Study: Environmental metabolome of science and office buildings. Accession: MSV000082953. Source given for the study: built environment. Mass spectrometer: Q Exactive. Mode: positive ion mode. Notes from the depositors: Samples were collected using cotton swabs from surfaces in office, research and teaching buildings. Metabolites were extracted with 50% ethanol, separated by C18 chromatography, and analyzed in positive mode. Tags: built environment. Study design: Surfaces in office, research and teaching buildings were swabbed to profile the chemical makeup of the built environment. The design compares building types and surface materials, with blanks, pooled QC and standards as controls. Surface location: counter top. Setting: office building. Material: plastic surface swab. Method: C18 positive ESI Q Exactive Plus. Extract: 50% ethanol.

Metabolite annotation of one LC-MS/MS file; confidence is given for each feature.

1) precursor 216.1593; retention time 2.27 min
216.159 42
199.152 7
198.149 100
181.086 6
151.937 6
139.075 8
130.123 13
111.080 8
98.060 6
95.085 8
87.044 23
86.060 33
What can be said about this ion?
Ion C11H22NO3+, likely [M+H]+ of C11H21NO3; structure open. Confidence 0.94.
Peaks: 86.060: C4H8NO+ loss of C7H14O2; 87.044: C4H7O2+ loss of C7H15NO; 95.085: C7H11+ loss of C4H11NO3; 98.060: C5H8NO+ loss of C6H14O2; 111.080: C7H11O+ loss of C4H11NO2; 130.123: C7H16NO+ loss of C4H6O2; 139.075: C8H11O2+ loss of C3H11NO; 198.149: C11H20NO2+ loss of H2O; 216.159: precursor

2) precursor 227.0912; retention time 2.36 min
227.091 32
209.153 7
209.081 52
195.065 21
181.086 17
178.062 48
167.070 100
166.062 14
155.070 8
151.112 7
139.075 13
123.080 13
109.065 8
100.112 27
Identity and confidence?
Composition C11H15O5+; not identified further. Confidence 1.00.
Peaks: 109.065: C7H9O+ loss of C4H6O4; 123.080: C8H11O+ loss of C3H4O4; 139.075: C8H11O2+ loss of C3H4O3; 155.070: C8H11O3+ loss of C3H4O2; 166.062: C9H10O3+•; 167.070: C9H11O3+ loss of C2H4O2; 178.062: C10H10O3+•; 181.086: C10H13O3+ loss of CH2O2; 195.065: C10H11O4+ loss of CH4O; 209.081: C11H13O4+ loss of H2O; 227.091: precursor

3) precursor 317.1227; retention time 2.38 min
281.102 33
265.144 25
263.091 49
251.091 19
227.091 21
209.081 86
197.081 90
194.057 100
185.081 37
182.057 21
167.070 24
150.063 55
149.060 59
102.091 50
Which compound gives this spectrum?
Ion C14H21O8+, likely [M+H]+ of C14H20O8; structure open. Confidence 0.93.
Peaks: 149.060: C9H9O2+ loss of C5H12O6; 167.070: C9H11O3+ loss of C5H10O5; 182.057: C9H10O4+•; 185.081: C9H13O4+ loss of C5H8O4; 194.057: C10H10O4+•; 197.081: C10H13O4+ loss of C4H8O4; 209.081: C11H13O4+ loss of C3H8O4; 227.091: C11H15O5+ loss of C3H6O3; 251.091: C13H15O5+ loss of CH6O3; 263.091: C14H15O5+ loss of 3 H2O; 281.102: C14H17O6+ loss of 2 H2O
